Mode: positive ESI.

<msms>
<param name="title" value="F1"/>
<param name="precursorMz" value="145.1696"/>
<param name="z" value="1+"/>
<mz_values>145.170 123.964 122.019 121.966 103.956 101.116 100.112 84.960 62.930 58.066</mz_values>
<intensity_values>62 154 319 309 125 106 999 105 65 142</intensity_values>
<ion>"precursor" "" "" "" "" "" "C6H14N+" "" "" "C3H8N+"</ion>
</msms>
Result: Likely formula C8H20N2 ([M+H]+, ion C8H21N2+). tR 176 s.
Possible structures for C8H20N2 [M+H]+ (probability): N,N'-diethylbutane-1,4-diamine, CCNCCCCNCC (32%); other (68%)

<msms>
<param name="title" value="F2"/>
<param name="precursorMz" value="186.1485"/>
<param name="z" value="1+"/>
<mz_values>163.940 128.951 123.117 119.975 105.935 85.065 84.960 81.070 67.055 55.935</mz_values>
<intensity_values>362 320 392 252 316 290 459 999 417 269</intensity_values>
<ion>"" "" "C9H15+" "" "" "C5H9O+" "" "C6H9+" "C5H7+" ""</ion>
</msms>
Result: The ion is C10H20NO2+. tR 175 s.

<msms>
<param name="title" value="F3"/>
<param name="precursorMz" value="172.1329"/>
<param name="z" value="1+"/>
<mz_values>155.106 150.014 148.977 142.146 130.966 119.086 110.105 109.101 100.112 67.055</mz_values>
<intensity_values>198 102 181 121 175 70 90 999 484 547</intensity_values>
<ion>"C9H15O2+" "" "" "" "" "C9H11+" "" "C8H13+" "" "C5H7+"</ion>
</msms>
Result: The ion is C9H18NO2+. tR 176 s.

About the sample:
Mass spectrometer: Q Exactive
Study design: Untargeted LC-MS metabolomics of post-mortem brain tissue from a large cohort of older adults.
This injection: run type: blank
Study: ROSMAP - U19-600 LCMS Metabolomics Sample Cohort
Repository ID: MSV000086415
